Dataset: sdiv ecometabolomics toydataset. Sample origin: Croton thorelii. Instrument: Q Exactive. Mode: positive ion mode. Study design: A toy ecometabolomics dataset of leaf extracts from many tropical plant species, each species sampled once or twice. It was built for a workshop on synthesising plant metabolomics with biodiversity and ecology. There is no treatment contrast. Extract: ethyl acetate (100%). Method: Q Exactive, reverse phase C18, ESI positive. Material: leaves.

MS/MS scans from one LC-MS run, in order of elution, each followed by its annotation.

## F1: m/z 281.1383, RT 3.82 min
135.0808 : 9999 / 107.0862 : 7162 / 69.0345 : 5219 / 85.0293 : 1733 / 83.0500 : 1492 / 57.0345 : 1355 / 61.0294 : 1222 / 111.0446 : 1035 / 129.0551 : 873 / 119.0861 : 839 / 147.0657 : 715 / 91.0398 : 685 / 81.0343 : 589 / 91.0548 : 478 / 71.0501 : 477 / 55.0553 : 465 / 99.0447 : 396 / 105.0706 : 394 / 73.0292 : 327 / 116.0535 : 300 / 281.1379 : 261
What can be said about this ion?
The ion is C15H21O5+. Confidence 1.00.
Candidates for C15H22O6 [M+H-H2O]+, with the chance of each: 0.27 Cc1ccc(C2OC(CO)C(O)C(C(O)CO)O2)cc1C | 0.09 Cc1ccc(C2OCC(O)C(C(O)C(O)CO)O2)cc1C | 0.07 Cc1ccc(C2OCC(O)C(C(O)C(O)CO)O2)c(C)c1 | 0.57 other
Assigned peaks: 55.0553 C4H7+ | 57.0345 C3H5O+ | 61.0294 C2H5O2+ | 69.0345 C4H5O+ | 71.0501 C4H7O+ | 81.0343 C5H5O+ | 83.0500 C5H7O+ | 85.0293 C4H5O2+ | 91.0398 C3H7O3+ | 91.0548 C7H7+ | 107.0862 C8H11+ | 111.0446 C6H7O2+ | 119.0861 C9H11+ | 129.0551 C6H9O3+ | 135.0808 C9H11O+ | 147.0657 C6H11O4+ | 281.1379 C15H21O5+ precursor

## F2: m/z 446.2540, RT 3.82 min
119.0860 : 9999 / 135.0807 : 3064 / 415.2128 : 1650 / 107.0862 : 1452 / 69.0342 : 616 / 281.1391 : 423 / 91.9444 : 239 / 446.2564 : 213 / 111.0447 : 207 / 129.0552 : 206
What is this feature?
The ion is C25H36NO6+. Confidence 1.00.
Assigned peaks: 69.0342 C4H5O+ | 107.0862 C8H11+ | 119.0860 C9H11+ | 135.0807 C9H11O+ | 281.1391 C15H21O5+ | 415.2128 C24H31O6+ (loss of CH5N) | 446.2564 C25H36NO6+ precursor

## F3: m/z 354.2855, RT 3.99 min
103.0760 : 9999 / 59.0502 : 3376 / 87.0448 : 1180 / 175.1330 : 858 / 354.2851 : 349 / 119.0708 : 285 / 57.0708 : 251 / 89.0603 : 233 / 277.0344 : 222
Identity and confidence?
C17H40NO6+; most likely C17H36O6 as [M+NH4]+. No structure assigned. Confidence 0.95.
Candidates for C17H36O6 [M+NH4]+, with the chance of each: 0.42 CCCCOCCOCCOCOCCOCCOCCCC | 0.58 other
Assigned peaks: 59.0502 C3H7O+ | 87.0448 C4H7O2+ | 103.0760 C5H11O2+ | 175.1330 C9H19O3+ | 354.2851 C17H40NO6+ precursor

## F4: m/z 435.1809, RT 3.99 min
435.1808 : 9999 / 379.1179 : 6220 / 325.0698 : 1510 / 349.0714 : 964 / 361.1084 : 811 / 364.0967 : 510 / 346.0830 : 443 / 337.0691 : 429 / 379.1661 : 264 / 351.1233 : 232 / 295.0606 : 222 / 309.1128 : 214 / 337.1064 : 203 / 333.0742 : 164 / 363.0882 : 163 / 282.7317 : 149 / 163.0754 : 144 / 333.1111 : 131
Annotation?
C26H27O6+; most likely C26H26O6 as [M+H]+. No structure assigned. Confidence 0.91.
Candidates for C26H26O6 [M+H]+, with the chance of each: 0.04 COc1cc(-c2coc3c4c(c(CC=C(C)C)c(O)c3c2=O)OC(C)(C)C=C4)ccc1O (in silico) | 0.04 COc1ccc(-c2coc3c(CC=C(C)C)c4c(c(O)c3c2=O)C=CC(C)(C)O4)cc1O (in silico) | 0.03 COc1ccc(-c2coc3c4c(c(CC=C(C)C)c(O)c3c2=O)OC(C)(C)C=C4)cc1O (in silico) | 0.89 other
Assigned peaks: 349.0714 C20H13O6+ (loss of C6H14) | 361.1084 C22H17O5+ (loss of C4H10O) | 379.1179 C22H19O6+ (loss of C4H8) | 435.1808 C26H27O6+ precursor

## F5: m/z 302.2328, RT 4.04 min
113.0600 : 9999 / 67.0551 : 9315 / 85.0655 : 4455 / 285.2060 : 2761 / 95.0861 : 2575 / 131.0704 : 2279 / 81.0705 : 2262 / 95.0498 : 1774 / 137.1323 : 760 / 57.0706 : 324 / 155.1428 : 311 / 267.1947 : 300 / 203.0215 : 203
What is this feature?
C16H32NO4+; most likely C16H28O4 as [M+NH4]+. No structure assigned. Confidence 0.93.
Assigned peaks: 67.0551 C5H7+ | 81.0705 C6H9+ | 85.0655 C5H9O+ | 95.0498 C6H7O+ | 95.0861 C7H11+ | 113.0600 C6H9O2+ | 131.0704 C6H11O3+ | 137.1323 C10H17+ | 285.2060 C16H29O4+ (loss of NH3)

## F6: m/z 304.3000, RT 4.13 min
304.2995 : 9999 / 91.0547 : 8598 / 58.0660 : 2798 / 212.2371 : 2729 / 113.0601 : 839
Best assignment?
[M]+ of C21H38N: Benzododecinium, CCCCCCCCCCCC[N+](C)(C)Cc1ccccc1, or an isomer much like it. Confidence 0.97.
Candidates for C21H38N [M]+, with the chance of each: 0.97 Benzododecinium, CCCCCCCCCCCC[N+](C)(C)Cc1ccccc1 | 0.03 other
Assigned peaks: 58.0660 C3H8N+ | 91.0547 C7H7+ | 212.2371 C14H30N+ (loss of C7H8) | 304.2995 C21H38N+ precursor

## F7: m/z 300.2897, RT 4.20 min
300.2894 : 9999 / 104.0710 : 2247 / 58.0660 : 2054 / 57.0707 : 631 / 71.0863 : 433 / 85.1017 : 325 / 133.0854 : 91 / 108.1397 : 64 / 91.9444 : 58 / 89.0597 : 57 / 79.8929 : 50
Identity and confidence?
The ion is C18H38NO2+. Confidence 1.00.
Candidates, with the chance of each: 0.06 laurcetium, CCCCCCCCCCCC[N+](C)(C)CC(=O)OCC as [M]+ | 0.04 carboxymethyl-dimethyl-tetradecylazanium, CCCCCCCCCCCCCC[N+](C)(C)CC(=O)O as [M+H]+ | 0.90 other
Assigned peaks: 57.0707 C4H9+ | 58.0660 C3H8N+ | 71.0863 C5H11+ | 85.1017 C6H13+ | 104.0710 C4H10NO2+ | 300.2894 C18H38NO2+ precursor

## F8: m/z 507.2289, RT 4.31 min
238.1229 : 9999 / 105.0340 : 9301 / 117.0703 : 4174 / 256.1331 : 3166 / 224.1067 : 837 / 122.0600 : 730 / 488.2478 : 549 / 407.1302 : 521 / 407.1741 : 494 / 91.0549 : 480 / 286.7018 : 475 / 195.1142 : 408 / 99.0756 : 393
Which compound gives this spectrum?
[M+H]+ of Asperphenamate (C32H30N2O4); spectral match. O=C(NC(COC(=O)C(Cc1ccccc1)NC(=O)c1ccccc1)Cc1ccccc1)c1ccccc1.
Assigned peaks: 91.0549 C7H7+ benzyl/tropylium | 105.0340 C7H5O+ benzoyl | 117.0703 C9H9+ | 122.0600 C7H8NO+ (piece *NC(=O)c1ccccc1) | 224.1067 C15H14NO+ (piece *C(Cc1ccccc1)NC(=O)c1ccccc1) | 238.1229 C16H16NO+ (piece *CC(Cc1ccccc1)NC(=O)c1ccccc1) | 256.1331 C16H18NO2+

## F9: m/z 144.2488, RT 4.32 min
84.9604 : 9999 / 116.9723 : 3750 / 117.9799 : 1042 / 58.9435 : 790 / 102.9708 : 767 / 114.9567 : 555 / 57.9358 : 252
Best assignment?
Not annotated.

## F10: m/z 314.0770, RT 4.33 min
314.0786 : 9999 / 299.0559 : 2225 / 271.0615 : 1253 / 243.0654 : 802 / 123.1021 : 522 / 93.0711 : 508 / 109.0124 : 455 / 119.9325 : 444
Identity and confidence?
No confident match or formula.

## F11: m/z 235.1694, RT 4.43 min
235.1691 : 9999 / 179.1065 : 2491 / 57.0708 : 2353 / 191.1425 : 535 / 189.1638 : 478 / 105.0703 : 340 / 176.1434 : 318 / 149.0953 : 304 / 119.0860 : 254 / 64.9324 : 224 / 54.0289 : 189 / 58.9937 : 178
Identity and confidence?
C15H23O2+; most likely C15H22O2 as [M+H]+. No structure assigned. Confidence 0.96.
Candidates for C15H22O2 [M+H]+, with the chance of each: 0.47 3,5-Ditert-butyl-4-hydroxybenzaldehyde, CC(C)(C)c1cc(C=O)cc(C(C)(C)C)c1O | 0.53 other
Assigned peaks: 57.0708 C4H9+ | 105.0703 C8H9+ | 119.0860 C9H11+ | 179.1065 C11H15O2+ (loss of C4H8) | 189.1638 C14H21+ (loss of CH2O2) | 235.1691 C15H23O2+ precursor

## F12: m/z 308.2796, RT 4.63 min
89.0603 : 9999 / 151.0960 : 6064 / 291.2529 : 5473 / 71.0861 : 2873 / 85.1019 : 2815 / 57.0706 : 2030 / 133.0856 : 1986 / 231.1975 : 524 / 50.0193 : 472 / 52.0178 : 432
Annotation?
C16H38NO4+; most likely C16H34O4 as [M+NH4]+. No structure assigned. Confidence 0.96.
Candidates for C16H34O4 [M+NH4]+, with the chance of each: 0.49 2-[2-(2-decoxyethoxy)ethoxy]ethanol, CCCCCCCCCCOCCOCCOCCO | 0.14 2-[2-[2-(8-methylnonoxy)ethoxy]ethoxy]ethanol, CC(C)CCCCCCCOCCOCCOCCO | 0.06 2-[2-[2-(3-methylnonoxy)ethoxy]ethoxy]ethanol, CCCCCCC(C)CCOCCOCCOCCO | 0.04 2-[2-[2-(7-methylnonoxy)ethoxy]ethoxy]ethanol, CCC(C)CCCCCCOCCOCCOCCO | 0.27 other
Assigned peaks: 57.0706 C4H9+ | 71.0861 C5H11+ | 85.1019 C6H13+ | 151.0960 C6H15O4+ | 291.2529 C16H35O4+ (loss of NH3)

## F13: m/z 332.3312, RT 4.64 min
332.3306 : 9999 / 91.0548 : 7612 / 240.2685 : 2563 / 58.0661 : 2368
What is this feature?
[M]+ of C23H42N: Benzyl-dimethyl-tetradecylammonium, CCCCCCCCCCCCCC[N+](C)(C)Cc1ccccc1, or an isomer much like it. Likely class: Benzene and substituted derivatives. Confidence 0.97.
Candidates for C23H42N [M]+, with the chance of each: 0.97 Benzyl-dimethyl-tetradecylammonium, CCCCCCCCCCCCCC[N+](C)(C)Cc1ccccc1 | 0.03 other
Assigned peaks: 58.0661 C3H8N+ | 91.0548 C7H7+ | 240.2685 C16H34N+ (loss of C7H8) | 332.3306 C23H42N+ precursor

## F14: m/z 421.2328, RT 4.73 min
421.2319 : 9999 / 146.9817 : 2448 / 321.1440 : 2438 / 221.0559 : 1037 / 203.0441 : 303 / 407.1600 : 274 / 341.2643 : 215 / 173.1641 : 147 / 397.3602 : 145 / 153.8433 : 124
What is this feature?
C18H39NaO7P+; most likely C18H39O7P as [M+Na]+. No structure assigned. Confidence 0.99.
Candidates for C18H39O7P [M+Na]+, with the chance of each: 0.17 Tri(butoxyethyl)phosphate, CCCCOCCOP(=O)(OCCOCCCC)OCCOCCCC | 0.83 other
Assigned peaks: 146.9817 C2H5NaO4P+ | 203.0441 C6H13NaO4P+ | 221.0559 C6H15NaO5P+ | 321.1440 C12H27NaO6P+ | 421.2319 C18H39NaO7P+ precursor

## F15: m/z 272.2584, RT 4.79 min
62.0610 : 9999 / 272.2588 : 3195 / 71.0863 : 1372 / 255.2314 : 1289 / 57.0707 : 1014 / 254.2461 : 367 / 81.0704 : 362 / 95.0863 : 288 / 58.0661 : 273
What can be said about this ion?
Level 3: NAE 14:0 | C16H33NO2 | [M+H]+.
Assigned peaks: 57.0707 C4H9+ | 62.0610 C2H8NO+ | 71.0863 C5H11+ | 272.2588 C16H34NO2+ precursor

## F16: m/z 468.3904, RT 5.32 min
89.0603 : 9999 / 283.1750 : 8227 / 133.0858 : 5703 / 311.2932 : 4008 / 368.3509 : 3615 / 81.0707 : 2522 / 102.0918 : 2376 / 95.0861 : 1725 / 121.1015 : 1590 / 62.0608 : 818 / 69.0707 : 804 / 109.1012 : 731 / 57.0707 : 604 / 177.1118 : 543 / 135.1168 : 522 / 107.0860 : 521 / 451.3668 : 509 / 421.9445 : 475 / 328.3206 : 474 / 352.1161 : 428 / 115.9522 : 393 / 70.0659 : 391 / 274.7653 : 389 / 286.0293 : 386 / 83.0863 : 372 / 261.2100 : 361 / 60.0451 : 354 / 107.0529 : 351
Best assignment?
The ion is C24H54NO7+. Confidence 0.98.
Assigned peaks: 57.0707 C4H9+ | 69.0707 C5H9+ | 81.0707 C6H9+ | 95.0861 C7H11+ | 107.0860 C8H11+ | 109.1012 C8H13+ | 121.1015 C9H13+ | 135.1168 C10H15+ | 283.1750 C12H27O7+

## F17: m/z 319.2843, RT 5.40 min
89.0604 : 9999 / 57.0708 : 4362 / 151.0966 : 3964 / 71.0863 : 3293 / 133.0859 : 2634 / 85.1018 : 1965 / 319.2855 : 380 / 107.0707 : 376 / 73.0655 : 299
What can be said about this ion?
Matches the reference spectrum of Triethylene Glycol Monododecyl Ether. Formula C18H38O4, ion [M+H]+, structure C(O)COCCOCCOCCCCCCCCCCCC. Chain isomers are possible.
Assigned peaks: 57.0708 C4H9+ | 71.0863 C5H11+ | 73.0655 C4H9O+ | 85.1018 C6H13+ | 107.0707 C4H11O3+ | 151.0966 C6H15O4+ | 319.2855 C18H39O4+ precursor

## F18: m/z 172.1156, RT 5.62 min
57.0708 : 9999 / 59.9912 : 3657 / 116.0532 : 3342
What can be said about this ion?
C9H18NS+; most likely C9H17NS as [M+H]+. No structure assigned. Confidence 0.96.
Candidates for C9H17NS [M+H]+, with the chance of each: 0.15 1-isothiocyanato-2,4,4-trimethylpentane, CC(CN=C=S)CC(C)(C)C | 0.07 CC(C)CCCCCN=C=S (in silico) | 0.05 1-isothiocyanatooctane, CCCCCCCCN=C=S | 0.73 other
Assigned peaks: 57.0708 C4H9+ | 59.9912 CH2NS+ | 116.0532 C5H10NS+ (loss of C4H8)

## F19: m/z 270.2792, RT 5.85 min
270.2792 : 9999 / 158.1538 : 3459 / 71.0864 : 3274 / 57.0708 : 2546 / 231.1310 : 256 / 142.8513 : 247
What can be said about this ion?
C17H36NO+; most likely C17H35NO as [M+H]+. No structure assigned. Confidence 0.97.
Candidates for C17H35NO [M+H]+, with the chance of each: 0.28 N,N-bis(2-ethylhexyl)formamide, CCCCC(CC)CN(C=O)CC(CC)CCCC | 0.06 N,N-dioctylformamide, CCCCCCCCN(C=O)CCCCCCCC | 0.04 N-octylnonanamide, CCCCCCCCNC(=O)CCCCCCCC | 0.62 other
Assigned peaks: 57.0708 C4H9+ | 71.0864 C5H11+ | 158.1538 C9H20NO+ | 270.2792 C17H36NO+ precursor

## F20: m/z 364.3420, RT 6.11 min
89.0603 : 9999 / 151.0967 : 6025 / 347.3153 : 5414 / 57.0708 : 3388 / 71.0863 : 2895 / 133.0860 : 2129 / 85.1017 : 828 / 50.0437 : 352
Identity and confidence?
C20H46NO4+; most likely C20H42O4 as [M+NH4]+. No structure assigned. Confidence 0.96.
Candidates for C20H42O4 [M+NH4]+, with the chance of each: 0.50 2-[2-(2-tetradecoxyethoxy)ethoxy]ethanol, CCCCCCCCCCCCCCOCCOCCOCCO | 0.50 other
Assigned peaks: 57.0708 C4H9+ | 71.0863 C5H11+ | 85.1017 C6H13+ | 151.0967 C6H15O4+

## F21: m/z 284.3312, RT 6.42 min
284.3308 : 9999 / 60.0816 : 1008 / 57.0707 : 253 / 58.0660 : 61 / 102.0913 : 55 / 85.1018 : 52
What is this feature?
C19H42N+; most likely C19H42N as [M]+. No structure assigned. Likely class: Organonitrogen compounds. Confidence 0.99.
Candidates for C19H42N [M]+, with the chance of each: 0.17 cetrimonium, CCCCCCCCCCCCCCCC[N+](C)(C)C | 0.83 other
Assigned peaks: 57.0707 C4H9+ | 58.0660 C3H8N+ | 60.0816 C3H10N+ | 85.1018 C6H13+ | 284.3308 C19H42N+ precursor

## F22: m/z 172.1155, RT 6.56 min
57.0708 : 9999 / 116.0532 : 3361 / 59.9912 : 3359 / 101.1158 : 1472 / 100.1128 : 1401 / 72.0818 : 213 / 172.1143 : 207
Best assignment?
C9H18NS+; most likely C9H17NS as [M+H]+. No structure assigned. Confidence 0.97.
Candidates for C9H17NS [M+H]+, with the chance of each: 0.11 2-isothiocyanato-2,4,4-trimethylpentane, CC(C)(C)CC(C)(C)N=C=S | 0.05 CC(C)CCCCCN=C=S (in silico) | 0.05 1-isothiocyanato-2,4,4-trimethylpentane, CC(CN=C=S)CC(C)(C)C | 0.79 other
Assigned peaks: 57.0708 C4H9+ | 59.9912 CH2NS+ | 100.1128 C6H14N+ (loss of C3H4S) | 116.0532 C5H10NS+ (loss of C4H8) | 172.1143 C9H18NS+ precursor
